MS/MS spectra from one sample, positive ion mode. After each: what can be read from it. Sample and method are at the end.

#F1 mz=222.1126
58.066  47% C3H8N+ (loss of C9H8O3)
59.074  2%
60.081  1%
64.918  1%
90.977  31%
91.054  15% C7H7+ (loss of C5H9NO3)
108.988  1%
118.042  1%
119.049  52% C8H7O+ (loss of C4H9NO2)
120.053  3%
133.065  2%
135.044  12% C8H7O2+ (loss of C4H9NO)
153.980  1%
161.096  1%
163.039  15% C9H7O3+ (loss of C3H9N)
176.981  2%
178.123  49% C11H16NO+ (loss of CO2)
179.126  7%
199.997  2%
222.113  100% C12H16NO3+ precursor
Interpretation: Composition C12H16NO3+; not identified further. It comes off at 0.1 min.
Possible structures for C12H16NO3 [M]+ (probability): C[N+](C)(C)CC(=O)c1ccc(C(=O)O)cc1 (in silico) (0.09); C[N+](C)(C)C(C(=O)O)C(=O)c1ccccc1 (in silico) (0.07); not listed (0.84)

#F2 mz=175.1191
60.056  77%
70.065  100% C4H8N+ (loss of C2H7N3O2)
71.049  1% C4H7O+ (loss of C2H8N4O)
71.069  4%
72.081  8% C4H10N+ (loss of C2H5N3O2)
84.081  2%
87.044  3%
90.055  1%
97.076  1% C5H9N2+ (loss of CH6N2O2)
98.060  5% C5H8NO+ (loss of CH7N3O)
112.076  2%
112.087  9% C5H10N3+ (loss of CH5NO2)
113.071  11% C5H9N2O+ (loss of CH6N2O)
114.055  3%
114.103  2% C5H12N3+ (loss of CH3NO2)
115.087  7% C5H11N2O+ (loss of CH4N2O)
116.071  77% C5H10NO2+ from *CCCC(N)C(=O)O
117.074  4%
128.071  2%
130.097  27% C5H12N3O+ (loss of CH3NO)
131.102  1%
140.071  1%
141.066  1%
157.109  5% C6H13N4O+ (loss of H2O)
158.092  23% C6H12N3O2+ (loss of NH3)
159.077  16%
175.119  90% C6H15N4O2+ precursor
Interpretation: [M+H]+, C6H14N4O2, N=C(N)NCCCC(N)C(=O)O, Arginine [level 2]. (Carboxylic acids and derivatives). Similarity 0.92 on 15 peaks. It comes off at 0.3 min.

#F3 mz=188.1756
58.066  3% C3H8N+ (loss of C6H14N2O)
60.081  7% C3H10N+ (loss of C6H12N2O)
70.065  12% C4H8N+ (loss of C5H14N2O)
72.081  100% C4H10N+ from *CCCCN
73.084  4%
84.045  4% C4H6NO+ (loss of C5H16N2)
84.081  38% C5H10N+ (loss of C4H12N2O)
86.097  11% C5H12N+ (loss of C4H10N2O)
100.076  66% C5H10NO+ from *CCCNC(C)=O
101.079  4%
112.076  3%
114.091  14% C6H12NO+ (loss of C3H10N2)
117.102  12% C5H13N2O+ from *NCCCNC(C)=O
118.086  3%
126.091  12%
128.071  11%
129.066  3%
129.102  14% C6H13N2O+ from *CNCCCNC(C)=O
130.086  25%
142.086  7%
143.118  3% C7H15N2O+ (loss of C2H7N)
147.113  6%
170.063  4%
171.149  34% C9H19N2O+ (loss of NH3)
172.097  3%
172.153  3%
184.012  3%
188.176  29% C9H22N3O+ precursor
Interpretation: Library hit: N1-Acetylspermidine; C9H21N3O; [M+H]+; CC(=O)NCCCNCCCCN. It comes off at 0.3 min.

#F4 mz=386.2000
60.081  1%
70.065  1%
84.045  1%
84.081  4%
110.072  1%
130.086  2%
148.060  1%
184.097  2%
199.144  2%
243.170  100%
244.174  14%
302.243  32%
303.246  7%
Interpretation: No annotation. It comes off at 0.3 min.

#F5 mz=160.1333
55.055  9% C4H7+ (loss of C4H11NO2)
60.081  24% C3H10N+ (loss of C5H8O2)
70.065  19% C4H8N+ (loss of C4H10O2)
72.081  4% C4H10N+ (loss of C4H8O2)
72.937  5%
83.049  6% C5H7O+ (loss of C3H11NO)
84.045  2% C4H6NO+ (loss of C4H12O)
84.081  8% C5H10N+ (loss of C3H8O2)
86.060  4% C4H8NO+ (loss of C4H10O)
86.096  4% C5H12N+ (loss of C3H6O2)
87.044  2% C4H7O2+ (loss of C4H11N)
90.055  4% C3H8NO2+ (loss of C5H10)
90.948  3%
96.081  5% C6H10N+ (loss of C2H8O2)
100.076  7% C5H10NO+ (loss of C3H8O)
101.060  46% C5H9O2+ (loss of C3H9N)
102.055  2% C4H8NO2+ (loss of C4H10)
102.063  3%
113.071  11%
113.964  16%
114.055  17%
114.091  14% C6H12NO+ (loss of C2H6O)
115.087  2%
130.086  4% C6H12NO2+ (loss of C2H6)
131.974  6%
133.034  3%
142.086  4%
160.133  100% C8H18NO2+ precursor
Interpretation: Composition C8H18NO2+; not identified further. It comes off at 0.3 min.

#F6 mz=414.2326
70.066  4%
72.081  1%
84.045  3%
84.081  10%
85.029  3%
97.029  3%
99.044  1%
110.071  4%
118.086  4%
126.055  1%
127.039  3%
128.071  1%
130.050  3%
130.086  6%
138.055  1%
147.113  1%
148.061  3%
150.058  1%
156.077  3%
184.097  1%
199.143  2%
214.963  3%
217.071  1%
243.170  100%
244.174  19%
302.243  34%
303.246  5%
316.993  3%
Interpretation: No confident match or formula. It comes off at 0.3 min.

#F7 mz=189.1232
70.065  11% C4H8N+ (loss of C4H9NO3)
72.081  100% C4H10N+ (loss of C4H7NO3)
82.065  7% C5H8N+ (loss of C3H9NO3)
84.045  21% C4H6NO+ (loss of C4H11NO2)
84.081  64% C5H10N+ (loss of C3H7NO3)
87.044  16% C4H7O2+ (loss of C4H10N2O)
98.060  8% C5H8NO+ (loss of C3H9NO2)
98.096  7% C6H12N+ (loss of C2H5NO3)
100.076  15% C5H10NO+ (loss of C3H7NO2)
102.055  7% C4H8NO2+ (loss of C4H9NO)
112.076  17% C6H10NO+ (loss of C2H7NO2)
114.055  10% C5H8NO2+ (loss of C3H9NO)
114.091  34% C6H12NO+ (loss of C2H5NO2)
121.966  7%
126.055  8% C6H8NO2+ (loss of C2H9NO)
126.091  86% C7H12NO+ (loss of CH5NO2)
127.095  7%
128.071  69% C6H10NO2+ (loss of C2H7NO)
129.102  17% C6H13N2O+ (loss of C2H4O2)
130.050  43% C5H8NO3+ (loss of C3H9N)
130.086  35% C6H12NO2+ (loss of C2H5NO)
142.086  38% C7H12NO2+ (loss of CH5NO)
143.118  16% C7H15N2O+ (loss of CH2O2)
144.102  51% C7H14NO2+ (loss of CH3NO)
154.086  9% C8H12NO2+ (loss of H2O + NH3)
170.081  10%
172.097  25% C8H14NO3+ (loss of NH3)
189.123  28% C8H17N2O3+ precursor
Interpretation: C8H17N2O3+; most likely C8H16N2O3 as [M+H]+. No structure assigned. It comes off at 0.3 min.
Possible structures for C8H16N2O3 [M+H]+ (probability): N-alpha-acetyllysine, CC(=O)NC(CCCCN)C(=O)O (0.11); not listed (0.89)

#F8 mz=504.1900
69.034  31% C4H5O+
71.049  10% C4H7O+
81.034  45% C5H5O+
84.081  21%
85.029  84% C4H5O2+
86.097  6%
97.028  47% C5H5O2+
99.044  34% C5H7O2+
109.028  25% C6H5O2+
115.039  11% C5H7O3+
117.054  5% C5H9O3+
127.039  100% C6H7O3+
128.042  6%
129.054  5% C6H9O3+
129.102  11%
130.086  5%
136.076  6%
143.034  10% C6H7O4+
145.050  74% C6H9O4+
163.060  18% C6H11O5+
173.044  5% C7H9O5+
182.081  5% C9H12NO3+
211.059  10% C10H11O5+
229.071  17% C10H13O6+
243.170  10%
271.081  34% C12H15O7+
289.091  34%
375.212  5%
Interpretation: Composition C18H34NO15+; not identified further. Likely class: Organooxygen compounds. It comes off at 0.3 min.

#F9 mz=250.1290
56.050  7% C3H6N+ (loss of C7H14O6)
69.034  7% C4H5O+ (loss of C6H15NO5)
70.065  10% C4H8N+ (loss of C6H12O6)
72.081  19% C4H10N+ (loss of C6H10O6)
74.060  6% C3H8NO+ (loss of C7H12O5)
84.045  8% C4H6NO+ (loss of C6H14O5)
84.081  25% C5H10N+ (loss of C5H10O6)
86.097  10% C5H12N+ (loss of C5H8O6)
87.044  9% C4H7O2+ (loss of C6H13NO4)
102.055  6% C4H8NO2+ (loss of C6H12O4)
104.053  14%
110.071  7%
116.071  7% C5H10NO2+ (loss of C5H10O4)
128.071  10% C6H10NO2+ (loss of C4H10O4)
130.086  11% C6H12NO2+ (loss of C4H8O4)
132.012  8%
168.102  13% C9H14NO2+ (loss of CH6O4)
172.043  10%
186.112  52% C9H16NO3+ (loss of CH2O2 + H2O)
187.116  6%
196.097  12% C10H14NO3+ (loss of 3 H2O)
203.048  6%
204.123  19% C9H18NO4+ (loss of CH2O2)
214.108  40% C10H16NO4+ (loss of 2 H2O)
232.065  8%
232.118  100% C10H18NO5+ (loss of H2O)
233.122  12%
250.131  16% C10H20NO6+ precursor
Interpretation: C10H20NO6+; most likely C10H19NO6 as [M+H]+. No structure assigned. Likely class: Carboxylic acids and derivatives. It comes off at 0.4 min.
Possible structures for C10H19NO6 [M+H]+ (probability): CC(C)C(NCC1(O)OCC(O)C1O)C(=O)O (in silico) (0.14); CC(C)C(NCC(=O)C(O)C(O)CO)C(=O)O (0.13); O=C(O)CCCCNCC1(O)OCC(O)C1O (0.04); not listed (0.69)

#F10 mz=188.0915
55.055  5% C4H7+ (loss of C4H7NO4)
70.065  16% C4H8N+ (loss of C4H6O4)
72.081  100% C4H10N+ (loss of C4H4O4)
82.065  6% C5H8N+ (loss of C3H6O4)
84.045  9% C4H6NO+ (loss of C4H8O3)
84.081  42% C5H10N+ (loss of C3H4O4)
86.097  8% C5H12N+ (loss of C3H2O4)
98.097  6% C6H12N+ (loss of C2H2O4)
100.076  8% C5H10NO+ (loss of C3H4O3)
112.076  4% C6H10NO+ (loss of C2H4O3)
114.055  10% C5H8NO2+ (loss of C3H6O2)
114.091  13% C6H12NO+ (loss of C2H2O3)
118.086  33% C5H12NO2+ (loss of C3H2O2)
126.091  33% C7H12NO+ (loss of CH2O3)
128.071  52% C6H10NO2+ (loss of C2H4O2)
129.074  5%
129.102  8%
130.050  6% C5H8NO3+ (loss of C3H6O)
130.086  18% C6H12NO2+ (loss of C2H2O2)
141.102  5%
142.050  16% C6H8NO3+ (loss of C2H6O)
142.086  38% C7H12NO2+ (loss of CH2O2)
143.118  15%
144.102  24% C7H14NO2+ (loss of CO2)
147.113  8%
170.081  5% C8H12NO3+ (loss of H2O)
172.097  11%
188.092  32% C8H14NO4+ precursor
Interpretation: Composition C8H14NO4+; not identified further. It comes off at 0.4 min.

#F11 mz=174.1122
55.935  15%
60.045  16% C2H6NO+ (loss of C6H10O2)
60.056  25%
70.065  35% C4H8N+ (loss of C4H8O3)
72.081  100% C4H10N+ (loss of C4H6O3)
72.937  8%
84.045  13% C4H6NO+ (loss of C4H10O2)
84.081  18% C5H10N+ (loss of C3H6O3)
86.097  16% C5H12N+ (loss of C3H4O3)
88.969  9%
104.071  9% C4H10NO2+ (loss of C4H6O)
105.935  20%
110.096  8% C7H12N+ (loss of CH2O2 + H2O)
113.964  10%
114.055  20% C5H8NO2+ (loss of C3H8O)
116.071  25% C5H10NO2+ (loss of C3H6O)
118.086  48% C5H12NO2+ (loss of C3H4O)
123.945  16%
128.071  30% C6H10NO2+ (loss of C2H6O)
128.107  44% C7H14NO+ (loss of CH2O2)
128.951  45%
129.102  65%
130.086  9% C6H12NO2+ (loss of C2H4O)
130.098  8%
146.961  32%
156.066  34%
158.092  9%
174.113  41% C8H16NO3+ precursor
Interpretation: C8H16NO3+; most likely C8H15NO3 as [M+H]+. No structure assigned. It comes off at 0.4 min.

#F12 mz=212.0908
70.065  75% C4H8N+ (loss of C6H6O4)
84.045  5% C4H6NO+ (loss of C6H8O3)
84.081  28% C5H10N+ (loss of C5H4O4)
86.060  4% C4H8NO+ (loss of C6H6O3)
86.097  4%
87.044  40% C4H7O2+ (loss of C6H7NO2)
96.044  6% C5H6NO+ (loss of C5H8O3)
108.044  24% C6H6NO+ (loss of C4H8O3)
110.060  5% C6H8NO+ (loss of C4H6O3)
110.071  6%
116.071  20% C5H10NO2+ (loss of C5H4O2)
120.081  14% C8H10N+ (loss of C2H4O4)
125.071  13%
126.055  48% C6H8NO2+ (loss of C4H6O2)
130.086  4% C6H12NO2+ (loss of C4H2O2)
137.071  5%
150.055  6% C8H8NO2+ (loss of C2H6O2)
152.071  6% C8H10NO2+ (loss of C2H4O2)
153.066  4%
166.086  7% C9H12NO2+ (loss of CH2O2)
167.081  10%
167.118  4%
168.066  28% C8H10NO3+ (loss of C2H4O)
183.077  5%
194.081  28% C10H12NO3+ (loss of H2O)
195.076  23%
195.113  7%
212.091  100% C10H14NO4+ precursor
Interpretation: C10H14NO4+; most likely C10H13NO4 as [M+H]+. No structure assigned. It comes off at 0.4 min.

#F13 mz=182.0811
72.937  1%
87.044  5%
91.054  6% C7H7+ (loss of C2H5NO3)
95.049  2% C6H7O+ (loss of C3H5NO2)
96.044  6%
113.964  7%
119.049  22% C8H7O+ (loss of CH5NO2)
120.052  2%
123.044  37% C7H7O2+ (loss of C2H5NO)
124.047  3%
131.974  2%
136.076  100% C8H10NO+ (loss of CH2O2)
137.046  1%
137.079  10%
141.959  2%
147.044  19% C9H7O2+ (loss of H2O + NH3)
148.047  2%
159.013  5%
159.969  2%
165.055  44% C9H9O3+ (loss of NH3)
166.058  5%
182.081  9% C9H12NO3+ precursor
Interpretation: [M+H]+ of Tyrosine (C9H11NO3); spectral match. Oc1ccc(CC(N)C(=O)O)cc1. Belongs to Carboxylic acids and derivatives. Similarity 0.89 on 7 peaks. It comes off at 0.4 min.

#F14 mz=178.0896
58.066  6% C3H8N+ (loss of C4H8O2S)
61.011  5% C2H5S+ (loss of C5H11NO2)
70.065  2%
84.081  17% C5H10N+ (loss of C2H6O2S)
85.029  2%
86.097  2%
87.026  7% C4H7S+ (loss of C3H9NO2)
102.055  8% C4H8NO2+ (loss of C3H8S)
105.037  1%
130.086  19% C6H12NO2+ (loss of CH4S)
131.090  1%
132.084  26% C6H14NS+ (loss of CH2O2)
133.032  100% C5H9O2S+ (loss of C2H7N)
133.088  2%
134.035  6%
172.953  2%
178.090  30% C7H16NO2S+ precursor
Interpretation: C7H16NO2S+; most likely C7H15NO2S as [M+H]+. No structure assigned. It comes off at 0.4 min.
Possible structures for C7H15NO2S [M+H]+ (probability): 2-(dimethylamino)-4-methylsulfanylbutanoic acid, CSCCC(C(=O)O)N(C)C (0.35); 2-(ethylamino)-4-methylsulfanylbutanoic acid, CCNC(CCSC)C(=O)O (0.06); not listed (0.59)

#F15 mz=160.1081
55.055  5% C4H7+ (loss of C2H7N3O2)
55.935  2%
60.056  9%
72.081  4% C4H10N+ (loss of C2H4N2O2)
72.937  5%
82.065  2% C5H8N+ (loss of CH6N2O2)
83.049  3% C5H7O+ (loss of CH7N3O)
84.081  5% C5H10N+ (loss of CH4N2O2)
86.060  3% C4H8NO+ (loss of C2H6N2O)
86.097  8% C5H12N+ (loss of CH2N2O2)
90.948  4%
98.060  5% C5H8NO+ (loss of CH6N2O)
99.055  3% C4H7N2O+ (loss of C2H7NO)
100.076  30% C5H10NO+ (loss of CH4N2O)
101.060  49% C5H9O2+ (loss of CH5N3)
102.063  3%
113.964  19%
114.055  11% C5H8NO2+ (loss of CH6N2)
114.128  6%
118.086  8% C5H12NO2+ (loss of CH2N2)
128.951  2%
130.086  2%
131.974  8%
141.959  2%
142.086  7%
142.123  8%
143.081  3% C6H11N2O2+ (loss of NH3)
160.108  100% C6H14N3O2+ precursor
Interpretation: C6H14N3O2+; most likely C6H13N3O2 as [M+H]+. No structure assigned. It comes off at 0.4 min.
Possible structures for C6H13N3O2 [M+H]+ (probability): delta-guanidinovaleric acid, N=C(N)NCCCCC(=O)O (0.34); not listed (0.66)

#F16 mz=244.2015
58.066  2%
70.065  18% C4H8N+ (loss of C8H18N2O2)
72.045  3%
72.081  9% C4H10N+ (loss of C8H16N2O2)
84.045  3%
84.081  19% C5H10N+ (loss of C7H16N2O2)
86.060  4%
86.097  11% C5H12N+ (loss of C7H14N2O2)
100.076  100% C5H10NO+ (loss of C7H16N2O)
101.079  5%
113.035  2%
114.091  29% C6H12NO+ (loss of C6H14N2O)
115.095  2%
116.071  7% C5H10NO2+ (loss of C7H16N2)
128.071  4% C6H10NO2+ (loss of C6H16N2)
128.107  14% C7H14NO+ (loss of C5H12N2O)
129.102  7% C6H13N2O+ (loss of C6H13NO)
130.086  9% C6H12NO2+ (loss of C6H14N2)
147.113  6% C6H15N2O2+ (loss of C6H11N)
152.071  2%
175.119  2%
182.081  2%
185.093  2%
198.112  2%
226.192  2%
227.104  4%
227.176  5% C12H23N2O2+ (loss of NH3)
244.202  96% C12H26N3O2+ precursor
Interpretation: C12H26N3O2+; most likely C12H25N3O2 as [M+H]+. No structure assigned. Likely class: Carboxylic acids and derivatives. It comes off at 0.4 min.
Possible structures for C12H25N3O2 [M+H]+ (probability): CCC(=O)NCCCCNCCCNC(C)=O (in silico) (0.17); CCC(=O)NCCCNCCCCNC(C)=O (in silico) (0.04); not listed (0.79)

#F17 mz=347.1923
60.045  6% C2H6NO+
70.065  12% C4H8N+
72.081  31% C4H10N+
74.060  15% C3H8NO+
84.045  14% C4H6NO+
84.081  17% C5H10N+
86.097  49% C5H12N+
87.055  8% C3H7N2O+
101.071  16% C4H9N2O+
106.050  19% C3H8NO3+
116.071  7% C5H10NO2+
118.086  7% C5H12NO2+
130.050  13% C5H8NO3+
133.061  25% C4H9N2O3+
138.055  10% C7H8NO2+
142.123  6% C8H16NO+
143.118  7% C7H15N2O+
147.076  20% C5H11N2O3+
148.060  6% C5H10NO4+ (loss of C9H17N3O2)
171.150  8% C9H19N2O+ (loss of C5H8N2O5)
173.129  18% C8H17N2O2+ (loss of C6H10N2O4)
187.144  100% C9H19N2O2+ (loss of C5H8N2O4)
188.147  7%
196.144  11% C10H18N3O+ (loss of C4H9NO5)
197.129  17% C10H17N2O2+ (loss of C4H10N2O4)
201.124  6% C9H17N2O3+ (loss of C5H10N2O3)
215.139  31% C10H19N2O3+ (loss of C4H8N2O3)
329.181  7% C14H25N4O5+ (loss of H2O)
Interpretation: C14H27N4O6+; most likely C14H26N4O6 as [M+H]+. No structure assigned. It comes off at 0.4 min.

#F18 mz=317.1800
70.065  24% C4H8N+
72.081  53% C4H10N+
74.060  7% C3H8NO+
84.045  20% C4H6NO+
84.081  37% C5H10N+
86.097  100% C5H12N+
87.056  7% C3H7N2O+
88.039  6% C3H6NO2+
89.071  10% C3H9N2O+
90.055  6% C3H8NO2+
102.055  10% C4H8NO2+
116.071  19% C5H10NO2+
118.086  10% C5H12NO2+ (loss of C8H13N3O3)
129.102  16% C6H13N2O+ (loss of C7H12N2O4)
130.050  37% C5H8NO3+ (loss of C8H17N3O2)
130.086  15% C6H12NO2+ (loss of C7H13N3O3)
133.061  27% C4H9N2O3+ (loss of C9H16N2O2)
143.118  23% C7H15N2O+ (loss of C6H10N2O4)
147.076  42% C5H11N2O3+ (loss of C8H14N2O2)
147.113  8% C6H15N2O2+ (loss of C7H10N2O3)
157.134  53% C8H17N2O+ (loss of C5H8N2O4)
171.149  8% C9H19N2O+ (loss of C4H6N2O4)
183.077  6% C8H11N2O3+ (loss of C5H14N2O2)
185.129  18% C9H17N2O2+ (loss of C4H8N2O3)
187.071  6% C7H11N2O4+ (loss of C6H14N2O)
201.033  12%
201.123  14% C9H17N2O3+ (loss of C4H8N2O2)
205.082  7% C7H13N2O5+ (loss of C6H12N2)
Interpretation: C13H25N4O5+; most likely C13H24N4O5 as [M+H]+. No structure assigned. It comes off at 0.4 min.

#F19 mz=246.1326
56.050  11% C3H6N+ (loss of C8H14O5)
70.065  84% C4H8N+ (loss of C7H12O5)
72.081  100% C4H10N+ (loss of C7H10O5)
84.045  26% C4H6NO+ (loss of C7H14O4)
84.081  62% C5H10N+ (loss of C6H10O5)
86.097  77% C5H12N+ (loss of C6H8O5)
100.076  15% C5H10NO+ (loss of C6H10O4)
102.055  11% C4H8NO2+ (loss of C7H12O3)
110.071  12%
116.071  25% C5H10NO2+ (loss of C6H10O3)
118.086  54% C5H12NO2+ (loss of C6H8O3)
129.103  27%
130.050  16% C5H8NO3+ (loss of C6H12O2)
130.086  35% C6H12NO2+ (loss of C5H8O3)
131.058  14%
132.065  10% C5H10NO3+ (loss of C6H10O2)
143.118  19%
147.113  18%
182.081  29% C9H12NO3+ (loss of C2H8O2)
183.113  13%
184.098  20% C9H14NO3+ (loss of C2H6O2)
186.077  13% C8H12NO4+ (loss of C3H8O)
200.128  52% C10H18NO3+ (loss of CH2O2)
201.124  17%
228.087  14%
228.121  22%
229.064  10%
246.134  24% C11H20NO5+ precursor
Interpretation: C11H20NO5+; most likely C11H19NO5 as [M+H]+. No structure assigned. Likely class: Carboxylic acids and derivatives. It comes off at 0.5 min.

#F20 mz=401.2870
60.056  8%
70.065  28% C4H8N+
72.081  18% C4H10N+
84.045  10% C4H6NO+
84.081  14% C5H10N+
86.097  88% C5H12N+
87.100  3%
110.071  4% C5H8N3+
114.102  3%
115.086  7% C5H11N2O+
116.071  16% C5H10NO2+
129.102  3% C6H13N2O+
130.050  3% C5H8NO3+
130.086  7% C6H12NO2+
130.097  3% C5H12N3O+
136.076  3%
140.069  3%
147.112  4% C6H15N2O2+
156.077  3% C6H10N3O2+
156.114  10% C7H14N3O+
158.093  13% C6H12N3O2+
175.119  62% C6H15N4O2+
187.107  2% C8H15N2O3+
187.144  3%
199.181  28% C11H23N2O+
227.175  3% C12H23N2O2+ (loss of C6H14N4O2)
271.177  11% C12H23N4O3+ (loss of C6H14N2O)
401.287  100% C18H37N6O4+ precursor
Interpretation: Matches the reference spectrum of leucylisoleucylarginine. Formula C18H36N6O4, ion [M+H]+, structure CCC(C)C(NC(=O)C(N)CC(C)C)C(=O)NC(CCCN=C(N)N)C(=O)O. Ambiguous: leucylleucylarginine (CC(C)CC(N)C(=O)NC(CC(C)C)C(=O)NC(CCCN=C(N)N)C(=O)O) fits too. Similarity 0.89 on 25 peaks. It comes off at 0.5 min.

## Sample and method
Organism or sample type: Mus musculus
Instrument: Q Exactive
Preparation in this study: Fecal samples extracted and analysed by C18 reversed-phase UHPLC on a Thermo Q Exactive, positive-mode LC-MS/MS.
Latitude and longitude as deposited: 42.06 N, 87.67 W
Method: C18 RP UHPLC, Q Exactive, positive mode
Treatment: control (no sleep disruption)
Time: day 4 of sleep disruption
Strain: C57BL/6N
Material: feces
Medium: regular chow diet
Data set: ONR MouseStudy
MassIVE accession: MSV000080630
